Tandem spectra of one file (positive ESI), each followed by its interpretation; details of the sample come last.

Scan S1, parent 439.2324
strong (>30%): 439.2294 [C21H36NaO8+ precursor]
medium (5-30%): 71.0495 [C4H7O+] 85.0285 [C4H5O2+] 95.0855 [C7H11+] 109.1011 [C8H13+] 131.0491 [C9H7O+] 195.0995 [C9H16NaO3+] 211.0942 [C9H16NaO4+] 251.1259 [C12H20NaO4+] 267.1202 [C12H20NaO5+]
C21H36NaO8+; most likely C21H36O8 as [M+Na]+. No structure assigned. Estimated probability 0.97. Retention time: 250 s.

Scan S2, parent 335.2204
strong (>30%): 317.2098 [C20H29O3+ loss of H2O] 335.2195 [C20H31O4+ precursor]
medium (5-30%): 95.0856 [C7H11+] 109.1012 [C8H13+] 121.1013 [C9H13+] 173.1325 [C13H17+] 201.1638 [C15H21+] 271.2052 [C19H27O+ loss of CH2O2 + H2O] 289.2150 [C19H29O2+ loss of CH2O2] 318.2131
The ion is C20H31O4+. Estimated probability 1.00. Retention time: 250 s.

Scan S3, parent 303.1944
strong (>30%): 81.0701 [C6H9+] 95.0855 [C7H11+] 137.0597 [C8H9O2+] 159.1169 [C12H15+] 239.1795 [C18H23+ loss of CH2O2 + H2O] 257.1530 [C17H21O2+ loss of C2H6O] 257.1893 [C18H25O+ loss of CH2O2] 285.1838 [C19H25O2+ loss of H2O] 303.1942 [C19H27O3+ precursor]
medium (5-30%): 109.1012 [C8H13+]
The ion is C19H27O3+. Estimated probability 0.99. Retention time: 250 s.

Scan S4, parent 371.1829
strong (>30%): 353.1721 [C20H26NaO4+ loss of H2O] 371.1829 [C20H28NaO5+ precursor]
medium (5-30%): 67.0546 [C5H7+] 81.0700 [C6H9+] 93.0699 [C7H9+] 95.0855 [C7H11+] 107.0855 [C8H11+] 109.1012 [C8H13+] 133.1012 [C10H13+] 354.1761
C20H28NaO5+; most likely C20H28O5 as [M+Na]+. No structure assigned. Estimated probability 0.96. Retention time: 252 s.

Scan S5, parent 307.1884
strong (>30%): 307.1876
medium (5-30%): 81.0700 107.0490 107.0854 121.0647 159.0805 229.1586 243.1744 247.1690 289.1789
Not annotated. Retention time: 252 s.

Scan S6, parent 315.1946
strong (>30%): 147.0803 [C10H11O+] 163.1117 [C11H15O+]
medium (5-30%): 109.1011 [C8H13+] 133.1011 [C10H13+] 148.0836 187.1116 [C13H15O+] 269.1895 [C19H25O+ loss of CH2O2] 315.1948 [C20H27O3+ precursor]
weak (<5%): 161.0960 164.1151
The ion is C20H27O3+. Estimated probability 1.00. Retention time: 253 s.

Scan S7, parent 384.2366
strong (>30%): 107.0855 [C8H11+] 167.1067 [C10H15O2+]
medium (5-30%): 121.1011 [C9H13+] 149.0961 [C10H13O+] 168.1100 285.1843 [C19H25O2+ loss of CH9NO4] 303.1948 [C19H27O3+ loss of CH7NO3] 321.2057 [C19H29O4+ loss of CH5NO2] 331.1898 [C20H27O4+ loss of 2 H2O + NH3] 349.2009 [C20H29O5+ loss of H2O + NH3]
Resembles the [M+NH4]+ spectrum of 9-hydroxy-7-(2-hydroxypropan-2-yl)-1,4a-dimethyl-2,3,4,9,10,10a-hexahydrophenanthrene-1-carboxylic acid (CC(C)(O)c1ccc2c(c1)C(O)CC1C(C)(C(=O)O)CCCC21C, m/z 350.2326); the precursor differs by +H2O2. Formula C20H30O6, [M+NH4]+. Reads as two hydroxyls across a double bond. The link is tentative. Retention time: 254 s.

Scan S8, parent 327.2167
strong (>30%): 67.0546 [C5H7+] 81.0700 [C6H9+] 93.0699 [C7H9+] 95.0855 [C7H11+] 107.0855 [C8H11+] 109.1011 [C8H13+] 123.0804 [C8H11O+] 125.0960 [C8H13O+] 275.1998 291.1948 [C18H27O3+ loss of 2 H2O]
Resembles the [M+H-2H2O]+ spectrum of FA 18:2;O3 (m/z 293.2111); the precursor differs by +H2O2. Ion formula C18H31O5+. Reads as two hydroxyls across a double bond. The link is tentative. Retention time: 254 s.

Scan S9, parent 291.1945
strong (>30%): 81.0700 [C6H9+] 119.0855 [C9H11+] 135.0803 [C9H11O+] 145.1011 [C11H13+] 273.1844 [C18H25O2+ loss of H2O] 291.1948 [C18H27O3+ precursor]
medium (5-30%): 93.0698 [C7H9+] 109.0648 [C7H9O+] 131.0854 [C10H11+] 147.0804 [C10H11O+]
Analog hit: FA 18:3;O2 | [M+H-H2O]+ | delta -2.0157 | -H2. Ion formula C18H27O3+. The link is tentative. Possibly an in-source product of S8. Retention time: 254 s.

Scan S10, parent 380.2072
strong (>30%): 227.1434 [C16H19O+] 255.1377 [C17H19O2+] 257.1533 [C17H21O2+] 273.1481 [C17H21O3+] 317.1747 [C19H25O4+ loss of CH5NO2]
medium (5-30%): 95.0855 [C7H11+] 179.1066 [C11H15O2+] 203.1065 [C13H15O2+] 271.1690 [C18H23O2+] 318.1779
C20H30NO6+; most likely C20H26O6 as [M+NH4]+. No structure assigned. Estimated probability 0.92. Retention time: 255 s.

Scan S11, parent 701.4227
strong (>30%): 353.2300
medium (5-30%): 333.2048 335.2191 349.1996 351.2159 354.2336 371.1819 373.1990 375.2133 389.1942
Unassigned. Retention time: 256 s.

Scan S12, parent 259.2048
strong (>30%): 173.1325 [C13H17+ loss of C5H10O]
medium (5-30%): 81.0701 [C6H9+] 95.0855 [C7H11+] 105.0699 [C8H9+] 121.1012 [C9H13+] 131.0855 [C10H11+] 145.1012 [C11H13+] 163.1481 [C12H19+ loss of C6H8O] 174.1360 259.2055 [C18H27O+ precursor]
The ion is C18H27O+. Estimated probability 1.00. Retention time: 256 s.

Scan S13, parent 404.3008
strong (>30%): 67.0546 [C5H7+] 71.0859 [C5H11+] 81.0701 [C6H9+] 95.0855 [C7H11+] 99.0804 [C6H11O+] 109.1012 [C8H13+] 173.1175 [C9H17O3+] 277.2158 [C18H29O2+] 351.2532 [C21H35O4+ loss of 2 H2O + NH3]
medium (5-30%): 125.0962 [C8H13O+]
C21H42NO6+; most likely C21H38O6 as [M+NH4]+. No structure assigned. Estimated probability 0.94. Retention time: 258 s.

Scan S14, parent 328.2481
strong (>30%): 79.0544 [C6H7+] 81.0700 [C6H9+] 93.0699 [C7H9+] 95.0855 [C7H11+] 105.0699 [C8H9+] 107.0855 [C8H11+] 119.0855 [C9H11+] 159.1168 [C12H15+] 185.1324 275.2000 [C18H27O2+ loss of 2 H2O + NH3]
C18H34NO4+; most likely C18H30O4 as [M+NH4]+. No structure assigned. Estimated probability 0.99. Retention time: 261 s.

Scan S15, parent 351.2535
strong (>30%): 67.0545 [C5H7+] 71.0858 [C5H11+] 81.0700 [C6H9+] 93.0699 [C7H9+] 95.0855 [C7H11+] 99.0804 [C6H11O+] 107.0855 [C8H11+] 138.0674 [C8H10O2+•] 277.2156 [C18H29O2+ loss of C3H6O2] 351.2538 [C21H35O4+ precursor]
The ion is C21H35O4+. Estimated probability 1.00. Retention time: 262 s.

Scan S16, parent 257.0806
strong (>30%): 131.0491 [C9H7O+] 153.0183 [C7H5O4+] 257.0807 [C15H13O4+ precursor]
weak (<5%): 103.0541 [C8H7+] 132.0525 151.0390 [C8H7O3+] 154.0216 173.0597 [C11H9O2+ loss of C4H4O2] 185.1325 215.0701 [C13H11O3+ loss of C2H2O]
C15H12O4, seen as [M+H]+. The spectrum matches Pinocembrin, O=C1CC(c2ccccc2)Oc2cc(O)cc(O)c21 (MSI level 2). Class: Flavonoids. Retention time: 263 s.

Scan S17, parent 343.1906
strong (>30%): 83.0493 [C5H7O+] 225.1277 [C16H17O+] 283.1685 [C19H23O2+ loss of C2H4O2]
medium (5-30%): 59.0496 [C3H7O+] 95.0856 [C7H11+] 109.1012 [C8H13+] 125.0961 [C8H13O+] 284.1719 315.1582 [C19H23O4+ loss of C2H4] 343.1891 [C21H27O4+ precursor]
The ion is C21H27O4+. Estimated probability 0.99. Retention time: 265 s.

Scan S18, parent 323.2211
strong (>30%): 173.1326 [C13H17+] 259.2054 [C18H27O+ loss of CH2O2 + H2O]
medium (5-30%): 113.0961 [C7H13O+] 121.1011 [C9H13+] 174.1359 241.1951 [C18H25+ loss of CH6O4] 260.2087 287.1996 [C19H27O2+ loss of 2 H2O] 305.2101 [C19H29O3+ loss of H2O] 323.2207 [C19H31O4+ precursor]
The ion is C19H31O4+. Estimated probability 0.99. Retention time: 266 s.

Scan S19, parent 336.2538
strong (>30%): 255.2105 [C19H27+ loss of CH7NO3] 273.2208 [C19H29O+ loss of CH5NO2] 301.2153 [C20H29O2+ loss of H2O + NH3] 319.2263 [C20H31O3+ loss of NH3]
medium (5-30%): 109.1012 [C8H13+] 123.1168 [C9H15+] 193.1222 [C12H17O2+] 201.1637 [C15H21+] 274.2242 320.2297
C20H34NO3+; most likely C20H30O3 as [M+NH4]+. No structure assigned. Likely class: Prenol lipids. Estimated probability 0.98. Retention time: 266 s.
Possible structures for C20H30O3 [M+NH4]+ (probability): Isosteviol, CC12CCC3C(CCC4C(C)(C(=O)O)CCCC34C)(CC1=O)C2 0.45 | CC(C)C1=CC2(O)CCC3C(C)(C)CCCC34C(=O)OC24CC1 0.05 | none of these 0.50

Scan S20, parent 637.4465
strong (>30%): 273.2209 [C19H29O+] 319.2264 [C20H31O3+]
medium (5-30%): 109.1012 [C8H13+] 123.1168 [C9H15+] 193.1222 [C12H17O2+] 255.2105 [C19H27+] 263.1638 [C16H23O3+] 274.2243 301.2154 [C20H29O2+] 320.2298
The ion is C40H61O6+. Estimated probability 0.90. Retention time: 266 s.

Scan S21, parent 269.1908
strong (>30%): 171.1169 [C13H15+ loss of C6H10O] 173.1326 [C13H17+ loss of C6H8O] 269.1905 [C19H25O+ precursor]
medium (5-30%): 59.0496 [C3H7O+] 81.0700 [C6H9+] 93.0700 [C7H9+] 95.0856 [C7H11+] 169.1013 [C13H13+] 199.1118 [C14H15O+ loss of C5H10] 211.1480 [C16H19+ loss of C3H6O]
Tentative composition C19H25O+. Estimated probability 0.79. Retention time: 267 s.

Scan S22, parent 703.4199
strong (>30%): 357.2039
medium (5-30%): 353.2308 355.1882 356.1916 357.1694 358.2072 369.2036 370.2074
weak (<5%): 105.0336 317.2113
No confident match or formula. Retention time: 268 s.

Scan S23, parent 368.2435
strong (>30%): 171.1167 [C13H15+] 173.1324 [C13H17+] 197.1323 [C15H17+] 199.1479 [C15H19+] 217.1587 [C15H21O+] 259.2053 [C18H27O+] 269.1896 [C19H25O+ loss of CH9NO4] 287.1998 [C19H27O2+ loss of CH7NO3]
medium (5-30%): 143.0855 [C11H11+] 257.1896 [C18H25O+]
C20H34NO5+; most likely C20H30O5 as [M+NH4]+. No structure assigned. Estimated probability 0.98. Retention time: 269 s.

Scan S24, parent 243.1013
strong (>30%): 91.0542 [C7H7+] 105.0335 [C7H5O+]
medium (5-30%): 92.0575 106.0368 137.0597 [C8H9O2+] 151.0390 [C8H7O3+ loss of C7H8] 243.1015 [C15H15O3+ precursor]
weak (<5%): 95.0491 138.0629 225.0910
The ion is C15H15O3+. Estimated probability 1.00. Retention time: 269 s.

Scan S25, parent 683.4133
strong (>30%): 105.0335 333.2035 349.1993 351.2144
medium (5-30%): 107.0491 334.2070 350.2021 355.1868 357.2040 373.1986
No annotation. Retention time: 270 s.

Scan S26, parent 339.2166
strong (>30%): 151.1118 [C10H15O+] 173.1324 [C13H17+] 239.1066 259.2053 [C18H27O+ loss of CH4O4] 293.2105 [C18H29O3+ loss of CH2O2]
medium (5-30%): 81.0700 [C6H9+] 95.0856 [C7H11+] 99.0805 [C6H11O+] 109.1012 [C8H13+] 241.1951 [C18H25+ loss of CH6O5]
The ion is C19H31O5+. Estimated probability 1.00. Retention time: 272 s.

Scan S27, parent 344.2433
strong (>30%): 67.0546 [C5H7+] 79.0544 [C6H7+] 81.0700 [C6H9+] 91.0542 [C7H7+] 93.0699 [C7H9+] 95.0855 [C7H11+] 105.0699 [C8H9+] 107.0855 [C8H11+] 119.0855 [C9H11+] 275.2000
C18H34NO5+; most likely C18H30O5 as [M+NH4]+. No structure assigned. Estimated probability 0.96. Retention time: 272 s.

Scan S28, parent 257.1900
strong (>30%): 85.0649 [C5H9O+] 145.1012 [C11H13+] 159.1169 [C12H15+ loss of C6H10O] 171.1167 [C13H15+ loss of C5H10O] 185.1325 [C14H17+ loss of C4H8O] 239.1801 [C18H23+ loss of H2O] 257.1898 [C18H25O+ precursor]
medium (5-30%): 95.0855 [C7H11+] 131.0854 [C10H11+] 157.1012 [C12H13+]
The ion is C18H25O+. Estimated probability 1.00. May be an in-source fragment of S23. Retention time: 272 s.

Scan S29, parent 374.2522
strong (>30%): 293.2104 [C18H29O3+ loss of CH7NO3]
medium (5-30%): 67.0539 [C5H7+] 81.0700 [C6H9+] 95.0491 [C6H7O+] 95.0855 [C7H11+] 107.0855 [C8H11+] 151.1117 [C10H15O+] 223.1328 275.2000 [C18H27O2+ loss of CH9NO4] 294.2138
C19H36NO6+; most likely C19H32O6 as [M+NH4]+. No structure assigned. Estimated probability 0.97. Retention time: 274 s.

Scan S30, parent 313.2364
strong (>30%): 67.0545 [C5H7+] 81.0700 [C6H9+] 93.0699 [C7H9+] 95.0855 [C7H11+] 107.0855 [C8H11+] 109.1011 [C8H13+] 121.1011 [C9H13+] 135.1167 [C10H15+] 173.1323 277.2156 [C18H29O2+ loss of 2 H2O]
The ion is C18H33O4+. Estimated probability 1.00. Retention time: 274 s.

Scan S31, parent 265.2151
strong (>30%): 67.0546 [C5H7+] 71.0858 [C5H11+] 81.0700 [C6H9+] 95.0855 [C7H11+] 109.1012 [C8H13+] 123.1168 [C9H15+] 265.2159 [C17H29O2+ precursor]
medium (5-30%): 93.0699 [C7H9+] 99.0804 [C6H11O+] 167.1066 [C10H15O2+ loss of C7H14]
The ion is C17H29O2+. Estimated probability 1.00. Retention time: 275 s.

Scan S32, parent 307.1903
strong (>30%): 81.0701 [C6H9+] 83.0493 [C5H7O+] 111.0440 [C6H7O2+] 289.1798 [C18H25O3+ loss of H2O] 307.1888 [C18H27O4+ precursor]
medium (5-30%): 93.0699 [C7H9+] 95.0855 [C7H11+] 107.0490 [C7H7O+] 107.0855 [C8H11+] 261.1844 [C17H25O2+ loss of CH2O2]
The ion is C18H27O4+. Estimated probability 0.99. Retention time: 277 s.

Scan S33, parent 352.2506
strong (>30%): 243.2105 [C18H27+] 271.2052 [C19H27O+ loss of CH7NO3]
medium (5-30%): 95.0855 [C7H11+] 147.1166 [C11H15+] 187.1479 [C14H19+] 201.1636 [C15H21+] 244.2140 253.1947 [C19H25+ loss of CH9NO4] 272.2085 317.2105 [C20H29O3+ loss of H2O + NH3]
C20H34NO4+; most likely C20H30O4 as [M+NH4]+. No structure assigned. Estimated probability 0.96. Retention time: 278 s.
Possible structures for C20H30O4 [M+NH4]+ (probability): CC12CCC3(C1)C(=O)CC1C(C)(C(=O)O)CCCC1(C)C3C(O)C2 0.06 | CC12CCOC1C1C(=O)CC3C(C)(C(=O)O)CCCC3(C)C1CC2 0.05 | none of these 0.89

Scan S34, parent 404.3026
strong (>30%): 67.0546 [C5H7+] 81.0700 [C6H9+] 109.1012 [C8H13+] 173.1174 [C9H17O3+] 229.1434 [C12H21O4+]
medium (5-30%): 93.0699 [C7H9+] 95.0855 [C7H11+] 155.1066 [C9H15O2+] 269.1741 351.2532 [C21H35O4+ loss of 2 H2O + NH3]
C21H42NO6+; most likely C21H38O6 as [M+NH4]+. No structure assigned. Estimated probability 0.98. Retention time: 281 s.

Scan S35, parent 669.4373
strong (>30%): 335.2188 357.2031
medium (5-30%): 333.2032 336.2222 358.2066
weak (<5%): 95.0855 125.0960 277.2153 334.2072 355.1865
No confident match or formula. Retention time: 281 s.

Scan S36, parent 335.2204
strong (>30%): 89.0597 201.1636 [C15H21+] 335.2190 [C20H31O4+ precursor]
medium (5-30%): 71.0494 [C4H7O+] 93.0699 [C7H9+] 109.1012 [C8H13+] 145.1011 [C11H13+] 202.1670 247.1689 [C16H23O2+ loss of C4H8O2] 271.2051 [C19H27O+ loss of CH2O2 + H2O]
The ion is C20H31O4+. Estimated probability 1.00. Retention time: 282 s.

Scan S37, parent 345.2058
strong (>30%): 203.1064 [C13H15O2+]
medium (5-30%): 171.0804 [C12H11O+] 204.1099 227.1431 [C16H19O+] 285.1842 [C19H25O2+ loss of C2H4O2] 345.2060 [C21H29O4+ precursor]
weak (<5%): 59.0496 [C3H7O+] 215.1066 [C14H15O2+] 229.1221 267.1739
C21H29O4+; most likely C21H28O4 as [M+H]+. No structure assigned. Likely class: Prenol lipids. Estimated probability 0.97. Retention time: 282 s.
Possible structures for C21H28O4 [M+H]+ (probability): Methyl 15-hydroxy-7-oxodehydroabietate, COC(=O)C1(C)CCCC2(C)c3ccc(C(C)(C)O)cc3C(=O)CC12 0.38 | COC(=O)C1(C)CCCC2(C)c3cc(OC)c(C(C)=O)cc3CCC12 0.27 | COC(=O)C1(C)CCCC2(C)c3cc(O)c(C(C)C)cc3C(=O)CC12 0.05 | none of these 0.30

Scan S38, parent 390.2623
strong (>30%): 71.0859 [C5H11+] 81.0701 [C6H9+] 93.0699 [C7H9+] 95.0856 [C7H11+] 109.1013 [C8H13+] 149.0234 [C8H5O3+] 173.1174 [C9H17O3+] 203.1066 [C13H15O2+] 220.1332 [C13H18NO2+] 345.2060 [C21H29O4+ loss of C2H7N]
The ion is C23H36NO4+. Estimated probability 0.99. Retention time: 283 s.

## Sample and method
Species: Mus musculus
Mass spectrometer: Q Exactive
Study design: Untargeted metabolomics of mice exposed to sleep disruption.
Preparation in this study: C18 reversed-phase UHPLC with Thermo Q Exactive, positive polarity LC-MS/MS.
This injection: method: C18 reversed-phase UHPLC, positive mode, Q Exactive; treatment: sleep disruption (group not specified); strain: C57BL/6N
Study: ONR MouseStudy
Keywords: Sleep disruption
MassIVE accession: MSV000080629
